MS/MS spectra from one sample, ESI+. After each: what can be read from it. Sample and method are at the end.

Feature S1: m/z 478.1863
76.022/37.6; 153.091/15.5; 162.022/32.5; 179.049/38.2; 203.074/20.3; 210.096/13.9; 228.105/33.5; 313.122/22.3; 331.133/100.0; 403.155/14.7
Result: C19H32N3O9S+; most likely C19H31N3O9S as [M+H]+. No structure assigned. Class: Carboxylic acids and derivatives. Observed at 5.3 min.
Peaks:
- 76.022 C2H6NS+
- 153.091 C9H13O2+
- 162.022 C5H8NO3S+
- 203.074 C9H15O3S+
- 228.105 C11H18NO2S+
- 313.122 C14H21N2O4S+ (loss of C5H11NO5)
- 331.133 C14H23N2O5S+ (loss of C5H9NO4)
- 403.155 C17H27N2O7S+ (loss of C2H5NO2)
Structure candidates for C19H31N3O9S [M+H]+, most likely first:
- CCCCCC(=O)C(CC(=O)O)SCC(NC(=O)CCC(N)C(=O)O)C(=O)NCC(=O)O (in silico): 5%
- NC(CCC(=O)NC(CSC1CC(=O)OC1CCCCCO)C(=O)NCC(=O)O)C(=O)O (in silico): 4%
- CCCCCC(=O)CC(SCC(NC(=O)CCC(N)C(=O)O)C(=O)NCC(=O)O)C(=O)O (in silico): 3%
- other: 88%

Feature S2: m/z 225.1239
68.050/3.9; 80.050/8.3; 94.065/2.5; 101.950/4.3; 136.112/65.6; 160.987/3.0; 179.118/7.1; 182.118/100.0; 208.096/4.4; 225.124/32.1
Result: C11H17N2O3+; most likely C11H16N2O3 as [M+H]+. No structure assigned. Class: Carboxylic acids and derivatives. Observed at 5.5 min.
Peaks:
- 80.050 C5H6N+ (loss of C6H11NO3)
- 136.112 C9H14N+ (loss of C2H3NO3)
- 179.118 C10H15N2O+ (loss of CH2O2)
- 182.118 C10H16NO2+ (loss of HNCO)
- 208.096 C11H14NO3+ (loss of NH3)
- 225.124 precursor

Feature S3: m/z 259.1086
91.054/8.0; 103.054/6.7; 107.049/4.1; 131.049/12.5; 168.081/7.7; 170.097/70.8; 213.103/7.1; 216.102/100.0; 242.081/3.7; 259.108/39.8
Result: C14H15N2O3+; most likely C14H14N2O3 as [M+H]+. No structure assigned. Observed at 6.0 min.
Peaks:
- 91.054 C7H7+ (loss of C7H8N2O3)
- 103.054 C8H7+ (loss of C6H8N2O3)
- 107.049 C7H7O+ (loss of C7H8N2O2)
- 131.049 C9H7O+ (loss of C5H8N2O2)
- 168.081 C12H10N+ (loss of C2H5NO3)
- 170.097 C12H12N+ (loss of C2H3NO3)
- 213.103 C13H13N2O+ (loss of CH2O2)
- 216.102 C13H14NO2+ (loss of HNCO)
- 259.108 precursor
Structure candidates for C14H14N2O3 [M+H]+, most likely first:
- NC(=O)c1ccn(C(Cc2ccccc2)C(=O)O)c1 (in silico): 13%
- other: 87%

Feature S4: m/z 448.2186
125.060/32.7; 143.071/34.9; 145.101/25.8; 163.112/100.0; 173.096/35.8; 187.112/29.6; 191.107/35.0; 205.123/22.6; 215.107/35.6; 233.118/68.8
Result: C20H34NO10+; most likely C20H30O10 as [M+NH4]+. No structure assigned. Observed at 6.1 min.
Peaks:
- 125.060 C7H9O2+
- 143.071 C7H11O3+
- 145.101 C11H13+
- 163.112 C11H15O+
- 173.096 C12H13O+
- 187.112 C13H15O+
- 191.107 C12H15O2+
- 205.123 C13H17O2+
- 215.107 C14H15O2+
- 233.118 C14H17O3+
Structure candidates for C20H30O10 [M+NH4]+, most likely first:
- CC(C=CC(=O)O)=CC=CCC(OC1OC(CO)C(O)C(O)C1O)C(C)CC(=O)O: 41%
- other: 59%

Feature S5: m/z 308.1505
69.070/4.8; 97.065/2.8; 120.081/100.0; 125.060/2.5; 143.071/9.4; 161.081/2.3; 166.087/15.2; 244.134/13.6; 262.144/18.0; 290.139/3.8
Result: C16H22NO5+; most likely C16H21NO5 as [M+H]+. No structure assigned. Class: Carboxylic acids and derivatives. Observed at 6.2 min.
Peaks:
- 69.070 C5H9+
- 120.081 C8H10N+ (loss of C8H12O5)
- 143.071 C7H11O3+ (loss of C9H11NO2)
- 166.087 C9H12NO2+ (loss of C7H10O3)
- 244.134 C15H18NO2+ (loss of CH2O2 + H2O)
- 262.144 C15H20NO3+ (loss of CH2O2)
Structure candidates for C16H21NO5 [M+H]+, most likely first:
- 7-[[(1S)-1-carboxy-2-phenylethyl]amino]-7-oxoheptanoic acid, O=C(O)CCCCCC(=O)NC(Cc1ccccc1)C(=O)O (in silico): 23%
- other: 77%

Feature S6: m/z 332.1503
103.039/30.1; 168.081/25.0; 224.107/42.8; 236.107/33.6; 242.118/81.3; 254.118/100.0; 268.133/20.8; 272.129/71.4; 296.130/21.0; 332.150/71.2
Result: C18H22NO5+; most likely C18H21NO5 as [M+H]+. No structure assigned. Observed at 6.3 min.
Peaks:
- 103.039 C4H7O3+
- 168.081 C12H10N+ (loss of C6H12O5)
- 224.107 C15H14NO+ (loss of C3H8O4)
- 236.107 C16H14NO+ (loss of C2H8O4)
- 242.118 C15H16NO2+ (loss of C3H6O3)
- 254.118 C16H16NO2+ (loss of C2H6O3)
- 268.133 C17H18NO2+ (loss of CH2O2 + H2O)
- 272.129 C16H18NO3+ (loss of C2H4O2)
- 296.130 C18H18NO3+ (loss of 2 H2O)
- 332.150 precursor

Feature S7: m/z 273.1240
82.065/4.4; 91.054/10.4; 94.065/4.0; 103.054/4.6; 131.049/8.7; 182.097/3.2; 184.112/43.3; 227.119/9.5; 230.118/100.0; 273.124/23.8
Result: C15H17N2O3+; most likely C15H16N2O3 as [M+H]+. No structure assigned. Observed at 6.8 min.
Peaks:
- 82.065 C5H8N+ (loss of C10H9NO3)
- 91.054 C7H7+ (loss of C8H10N2O3)
- 103.054 C8H7+ (loss of C7H10N2O3)
- 131.049 C9H7O+ (loss of C6H10N2O2)
- 184.112 C13H14N+ (loss of C2H3NO3)
- 227.119 C14H15N2O+ (loss of CH2O2)
- 230.118 C14H16NO2+ (loss of HNCO)
- 273.124 precursor

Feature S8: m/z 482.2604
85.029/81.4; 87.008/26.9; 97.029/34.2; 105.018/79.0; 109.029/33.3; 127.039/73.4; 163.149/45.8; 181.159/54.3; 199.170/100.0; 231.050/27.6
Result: C21H40NO11+; most likely C21H36O11 as [M+NH4]+. No structure assigned. Observed at 7.6 min.
Peaks:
- 85.029 C4H5O2+
- 87.008 C3H3O3+
- 97.029 C5H5O2+
- 105.018 C3H5O4+
- 109.029 C6H5O2+
- 127.039 C6H7O3+
- 163.149 C12H19+
- 181.159 C12H21O+
- 199.170 C12H23O2+
- 231.050 C9H11O7+

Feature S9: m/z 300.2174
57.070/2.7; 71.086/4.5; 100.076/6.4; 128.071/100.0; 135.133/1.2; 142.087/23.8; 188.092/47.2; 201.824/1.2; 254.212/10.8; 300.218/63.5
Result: C16H30NO4+; most likely C16H29NO4 as [M+H]+. No structure assigned. Class: Carboxylic acids and derivatives. Observed at 7.6 min.
Peaks:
- 71.086 C5H11+
- 100.076 C5H10NO+
- 128.071 C6H10NO2+ (loss of C10H20O2)
- 142.087 C7H12NO2+ (loss of C9H18O2)
- 188.092 C8H14NO4+ (loss of C8H16)
- 254.212 C15H28NO2+ (loss of CH2O2)
- 300.218 precursor
Structure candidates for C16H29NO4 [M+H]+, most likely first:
- 4-(2-ethylhexoxy)-4-oxo-2-pyrrolidin-1-ylbutanoic acid, CCCCC(CC)COC(=O)CC(C(=O)O)N1CCCC1: 22%
- CCCCC(CC)COC(=O)CCN1CCCC1C(=O)O (in silico): 8%
- other: 70%

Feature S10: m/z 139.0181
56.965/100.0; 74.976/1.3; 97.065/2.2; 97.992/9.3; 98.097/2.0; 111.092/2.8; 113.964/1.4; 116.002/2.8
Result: No annotation. Observed at 8.2 min.

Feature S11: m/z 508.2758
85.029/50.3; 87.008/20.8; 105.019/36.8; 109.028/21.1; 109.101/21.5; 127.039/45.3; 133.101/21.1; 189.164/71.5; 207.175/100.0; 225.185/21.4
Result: C23H42NO11+; most likely C23H38O11 as [M+NH4]+. No structure assigned. Observed at 8.5 min.
Peaks:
- 85.029 C4H5O2+
- 87.008 C3H3O3+
- 105.019 C3H5O4+
- 109.028 C6H5O2+
- 109.101 C8H13+
- 127.039 C6H7O3+
- 133.101 C10H13+
- 189.164 C14H21+
- 207.175 C14H23O+
- 225.185 C14H25O2+

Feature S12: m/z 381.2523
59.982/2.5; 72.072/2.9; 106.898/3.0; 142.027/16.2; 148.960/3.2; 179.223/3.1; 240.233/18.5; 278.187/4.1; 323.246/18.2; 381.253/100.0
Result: No confident match or formula. Observed at 9.0 min.

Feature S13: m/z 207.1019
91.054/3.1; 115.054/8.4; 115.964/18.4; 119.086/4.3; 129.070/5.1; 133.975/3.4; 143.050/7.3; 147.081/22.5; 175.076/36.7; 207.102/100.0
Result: Ion formula C12H15O3+; adduct and structure open. Observed at 9.1 min.
Peaks:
- 91.054 C7H7+ (loss of C5H8O3)
- 115.054 C9H7+ (loss of C3H8O3)
- 119.086 C9H11+ (loss of C3H4O3)
- 129.070 C10H9+ (loss of C2H6O3)
- 143.050 C10H7O+ (loss of C2H8O2)
- 147.081 C10H11O+ (loss of C2H4O2)
- 175.076 C11H11O2+ (loss of CH4O)
- 207.102 precursor
Structure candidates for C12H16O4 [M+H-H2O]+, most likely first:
- COc1cc(C=CC(C)O)cc(OC)c1O (in silico): 13%
- other: 87%

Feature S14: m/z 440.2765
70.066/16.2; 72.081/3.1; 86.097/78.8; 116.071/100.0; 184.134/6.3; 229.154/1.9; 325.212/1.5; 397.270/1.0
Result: C22H38N3O6+; most likely C22H37N3O6 as [M+H]+. No structure assigned. Class: Carboxylic acids and derivatives. Observed at 9.3 min.
Peaks:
- 70.066 C4H8N+
- 86.097 C5H12N+
- 116.071 C5H10NO2+
- 184.134 C10H18NO2+

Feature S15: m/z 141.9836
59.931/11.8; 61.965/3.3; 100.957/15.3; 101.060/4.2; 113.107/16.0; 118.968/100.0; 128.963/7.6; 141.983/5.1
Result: Not annotated. Observed at 10.1 min.

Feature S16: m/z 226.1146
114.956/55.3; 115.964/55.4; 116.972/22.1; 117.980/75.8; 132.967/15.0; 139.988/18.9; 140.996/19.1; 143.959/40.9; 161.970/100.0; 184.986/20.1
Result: Unassigned. Observed at 11.0 min.

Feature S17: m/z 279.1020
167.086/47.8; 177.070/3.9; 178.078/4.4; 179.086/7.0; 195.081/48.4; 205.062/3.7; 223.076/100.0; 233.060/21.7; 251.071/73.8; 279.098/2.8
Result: Ion formula C18H15O3+; adduct and structure open. Observed at 11.0 min.
Peaks:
- 167.086 C13H11+ (loss of C5H4O3)
- 179.086 C14H11+ (loss of C4H4O3)
- 195.081 C14H11O+ (loss of C4H4O2)
- 223.076 C15H11O2+ (loss of C3H4O)
- 233.060 C16H9O2+ (loss of C2H6O)
- 251.071 C16H11O3+ (loss of C2H4)

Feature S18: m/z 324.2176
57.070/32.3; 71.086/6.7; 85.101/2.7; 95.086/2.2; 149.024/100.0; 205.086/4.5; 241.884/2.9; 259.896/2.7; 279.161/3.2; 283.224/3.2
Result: C18H30NO4+; most likely C18H26O4 as [M+NH4]+. No structure assigned. Class: Benzene and substituted derivatives. Observed at 11.3 min.
Peaks:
- 57.070 C4H9+
- 71.086 C5H11+
- 149.024 C8H5O3+ (loss of C10H25NO)

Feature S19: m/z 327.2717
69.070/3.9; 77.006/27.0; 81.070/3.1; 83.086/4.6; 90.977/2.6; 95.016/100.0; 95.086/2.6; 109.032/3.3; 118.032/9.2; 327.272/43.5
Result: Unknown. Observed at 11.5 min.

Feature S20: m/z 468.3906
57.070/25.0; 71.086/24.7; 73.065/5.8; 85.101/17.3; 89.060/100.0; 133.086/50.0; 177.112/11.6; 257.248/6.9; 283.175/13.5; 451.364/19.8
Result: C24H54NO7+; most likely C24H50O7 as [M+NH4]+. No structure assigned. Class: Organooxygen compounds. Observed at 11.5 min.
Peaks:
- 57.070 C4H9+
- 71.086 C5H11+
- 73.065 C4H9O+
- 85.101 C6H13+
- 257.248 C16H33O2+
- 283.175 C12H27O7+ (loss of C12H27N)
- 451.364 C24H51O7+ (loss of NH3)
Structure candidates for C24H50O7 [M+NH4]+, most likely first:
- Hexaethylene glycol monododecyl ether, CCCCCCCCCCCCOCCOCCOCCOCCOCCOCCO: 54%
- other: 46%

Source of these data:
Mass spectrometer: Q Exactive
Method: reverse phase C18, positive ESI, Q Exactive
Extract: methanol-water 1:1
Material: Fries
Title: Burger ingredients common human diet
Tags: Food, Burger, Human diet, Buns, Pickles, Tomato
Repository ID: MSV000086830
